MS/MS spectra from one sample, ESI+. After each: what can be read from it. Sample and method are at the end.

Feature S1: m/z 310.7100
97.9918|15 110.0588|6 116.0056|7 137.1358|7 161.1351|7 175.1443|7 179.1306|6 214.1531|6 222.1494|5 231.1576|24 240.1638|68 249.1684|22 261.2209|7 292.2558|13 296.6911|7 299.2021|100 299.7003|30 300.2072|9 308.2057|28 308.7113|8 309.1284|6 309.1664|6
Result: Unassigned. tR 8.3 min.

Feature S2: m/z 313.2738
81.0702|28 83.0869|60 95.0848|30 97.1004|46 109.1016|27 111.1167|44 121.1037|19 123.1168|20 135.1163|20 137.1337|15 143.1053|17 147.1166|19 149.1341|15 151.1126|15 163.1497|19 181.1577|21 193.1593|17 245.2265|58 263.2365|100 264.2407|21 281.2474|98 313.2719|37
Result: The ion is C19H37O3+. tR 8.9 min.
Assigned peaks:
81.0702 C6H9+
83.0869 C6H11+
95.0848 C7H11+
97.1004 C7H13+
109.1016 C8H13+
111.1167 C8H15+
123.1168 C9H15+ loss of C10H22O3
135.1163 C10H15+ loss of C9H22O3
137.1337 C10H17+ loss of C9H20O3
147.1166 C11H15+ loss of C8H22O3
151.1126 C10H15O+ loss of C9H22O2
181.1577 C12H21O+ loss of C7H16O2
245.2265 C18H29+ loss of CH8O3
263.2365 C18H31O+ loss of CH6O2
281.2474 C18H33O2+ loss of CH4O
313.2719 C19H37O3+ precursor

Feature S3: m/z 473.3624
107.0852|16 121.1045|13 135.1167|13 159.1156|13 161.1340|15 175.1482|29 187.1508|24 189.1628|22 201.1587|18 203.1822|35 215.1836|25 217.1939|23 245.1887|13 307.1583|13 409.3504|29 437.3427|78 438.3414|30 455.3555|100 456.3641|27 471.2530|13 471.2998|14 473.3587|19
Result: The ion is C30H49O4+. tR 8.1 min.
Assigned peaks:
107.0852 C8H11+
135.1167 C10H15+
159.1156 C12H15+
161.1340 C12H17+
175.1482 C13H19+
189.1628 C14H21+
217.1939 C16H25+
245.1887 C17H25O+
409.3504 C29H45O+ loss of CH2O2 + H2O
437.3427 C30H45O2+ loss of 2 H2O
455.3555 C30H47O3+ loss of H2O
473.3587 C30H49O4+ precursor

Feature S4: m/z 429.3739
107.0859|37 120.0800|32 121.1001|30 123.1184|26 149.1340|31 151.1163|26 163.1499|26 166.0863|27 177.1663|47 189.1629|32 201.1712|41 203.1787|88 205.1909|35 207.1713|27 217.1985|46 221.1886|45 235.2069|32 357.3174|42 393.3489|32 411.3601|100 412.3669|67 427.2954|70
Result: No annotation. tR 9.5 min.

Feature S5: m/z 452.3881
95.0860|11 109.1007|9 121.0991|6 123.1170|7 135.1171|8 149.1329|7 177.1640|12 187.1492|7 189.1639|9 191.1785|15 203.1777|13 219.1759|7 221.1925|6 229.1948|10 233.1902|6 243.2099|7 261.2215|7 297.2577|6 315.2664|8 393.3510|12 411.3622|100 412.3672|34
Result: The ion is C31H50NO+. Another ion of the same compound would help confirm this. tR 9.5 min.
Assigned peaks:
95.0860 C7H11+
109.1007 C8H13+
123.1170 C9H15+
135.1171 C10H15+
149.1329 C11H17+
177.1640 C13H21+
187.1492 C14H19+
189.1639 C14H21+
191.1785 C14H23+
219.1759 C15H23O+
229.1948 C17H25+
233.1902 C16H25O+
243.2099 C18H27+
261.2215 C18H29O+ loss of C13H21N
297.2577 C22H33+ loss of C9H17NO
315.2664 C22H35O+ loss of C9H15N
393.3510 C29H45+ loss of C2H5NO
411.3622 C29H47O+ loss of C2H3N

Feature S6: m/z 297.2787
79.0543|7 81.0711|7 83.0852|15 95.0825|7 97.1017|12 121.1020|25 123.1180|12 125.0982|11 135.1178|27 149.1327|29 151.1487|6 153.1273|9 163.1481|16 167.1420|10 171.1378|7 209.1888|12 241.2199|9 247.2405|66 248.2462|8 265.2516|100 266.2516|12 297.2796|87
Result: The ion is C19H37O2+. Likely class: Fatty Acyls. tR 9.6 min.
Assigned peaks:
79.0543 C6H7+
81.0711 C6H9+
83.0852 C6H11+
97.1017 C7H13+
121.1020 C9H13+ loss of C10H24O2
123.1180 C9H15+ loss of C10H22O2
135.1178 C10H15+ loss of C9H22O2
149.1327 C11H17+ loss of C8H20O2
151.1487 C11H19+ loss of C8H18O2
153.1273 C10H17O+ loss of C9H20O
163.1481 C12H19+ loss of C7H18O2
167.1420 C11H19O+ loss of C8H18O
171.1378 C10H19O2+ loss of C9H18
209.1888 C14H25O+ loss of C5H12O
247.2405 C18H31+ loss of CH6O2
265.2516 C18H33O+ loss of CH4O
297.2796 C19H37O2+ precursor

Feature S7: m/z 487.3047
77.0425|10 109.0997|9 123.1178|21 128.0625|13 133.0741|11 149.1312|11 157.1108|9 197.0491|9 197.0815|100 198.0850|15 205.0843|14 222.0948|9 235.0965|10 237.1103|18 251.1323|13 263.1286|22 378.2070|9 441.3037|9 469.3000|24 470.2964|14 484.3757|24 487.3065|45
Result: The ion is C29H43O6+. tR 9.3 min.
Chance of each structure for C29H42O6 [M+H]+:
Kendomycin, CC1=CC(C)CCC2OC(C3=C(O)C(=O)C(C)=C4OC(O)(C=C43)C(C)CC(C)C1)C(C)C(O)C2C, p=14%
not listed, p=86%
Assigned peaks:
123.1178 C9H15+
197.0815 C10H13O4+
235.0965 C13H15O4+
263.1286 C15H19O4+
441.3037 C28H41O4+ loss of CH2O2
487.3065 C29H43O6+ precursor

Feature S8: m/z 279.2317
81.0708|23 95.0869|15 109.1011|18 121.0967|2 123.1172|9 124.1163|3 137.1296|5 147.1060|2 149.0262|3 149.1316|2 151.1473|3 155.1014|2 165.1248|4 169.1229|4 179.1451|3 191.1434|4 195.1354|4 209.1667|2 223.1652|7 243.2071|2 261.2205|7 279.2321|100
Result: The ion is C18H31O2+. tR 9.0 min.
Assigned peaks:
81.0708 C6H9+ loss of C12H22O2
95.0869 C7H11+ loss of C11H20O2
109.1011 C8H13+ loss of C10H18O2
123.1172 C9H15+ loss of C9H16O2
149.1316 C11H17+ loss of C7H14O2
151.1473 C11H19+ loss of C7H12O2
169.1229 C10H17O2+ loss of C8H14
191.1434 C13H19O+ loss of C5H12O
261.2205 C18H29O+ loss of H2O
279.2321 C18H31O2+ precursor

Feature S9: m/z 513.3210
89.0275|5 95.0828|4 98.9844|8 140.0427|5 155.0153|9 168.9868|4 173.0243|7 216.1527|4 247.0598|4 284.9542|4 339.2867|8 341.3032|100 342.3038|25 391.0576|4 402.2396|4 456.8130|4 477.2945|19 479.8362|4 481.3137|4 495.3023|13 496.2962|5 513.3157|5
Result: [M+H]+ of LPG 18:0, C24H49O9P. tR 8.7 min.
Assigned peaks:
98.9844 H4O4P+
341.3032 C21H41O3+ loss of C3H9O6P
477.2945 C24H46O7P+ loss of 2 H2O
513.3157 C24H50O9P+ precursor

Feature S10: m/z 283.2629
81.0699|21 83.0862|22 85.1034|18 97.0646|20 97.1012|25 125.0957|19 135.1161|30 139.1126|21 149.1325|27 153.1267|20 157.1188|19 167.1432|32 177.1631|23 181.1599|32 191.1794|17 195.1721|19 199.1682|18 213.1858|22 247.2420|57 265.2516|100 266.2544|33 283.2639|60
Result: The ion is C18H35O2+. tR 8.1 min.
Assigned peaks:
81.0699 C6H9+
83.0862 C6H11+
97.0646 C6H9O+ loss of C12H26O
97.1012 C7H13+ loss of C11H22O2
125.0957 C8H13O+ loss of C10H22O
135.1161 C10H15+ loss of C8H20O2
139.1126 C9H15O+ loss of C9H20O
149.1325 C11H17+ loss of C7H18O2
153.1267 C10H17O+ loss of C8H18O
167.1432 C11H19O+ loss of C7H16O
181.1599 C12H21O+ loss of C6H14O
199.1682 C12H23O2+ loss of C6H12
213.1858 C13H25O2+ loss of C5H10
247.2420 C18H31+ loss of 2 H2O
265.2516 C18H33O+ loss of H2O
283.2639 C18H35O2+ precursor

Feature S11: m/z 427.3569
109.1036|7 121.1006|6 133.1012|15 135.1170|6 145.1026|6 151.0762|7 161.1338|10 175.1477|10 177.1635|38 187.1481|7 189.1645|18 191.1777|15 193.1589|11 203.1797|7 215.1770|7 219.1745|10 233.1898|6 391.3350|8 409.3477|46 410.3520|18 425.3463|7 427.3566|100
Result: The ion is C29H47O2+. tR 8.1 min.
Assigned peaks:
121.1006 C9H13+
133.1012 C10H13+
135.1170 C10H15+
145.1026 C11H13+
151.0762 C9H11O2+
161.1338 C12H17+
175.1477 C13H19+
177.1635 C13H21+
187.1481 C14H19+
189.1645 C14H21+
193.1589 C13H21O+
203.1797 C15H23+
219.1745 C15H23O+
233.1898 C16H25O+ loss of C13H22O
391.3350 C29H43+ loss of 2 H2O
409.3477 C29H45O+ loss of H2O
427.3566 C29H47O2+ precursor

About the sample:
Sample origin: Mus musculus
Mass spectrometer: Bruker impact HD (Q-TOF)
Preparation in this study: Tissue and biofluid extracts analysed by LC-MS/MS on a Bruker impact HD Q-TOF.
Treatment: poly(I:C) (maternal immune stimulation)
Time: embryonic day 17.5
Title: Maternal and fetal metabolites during MIA (mouse) E17.5
Accession: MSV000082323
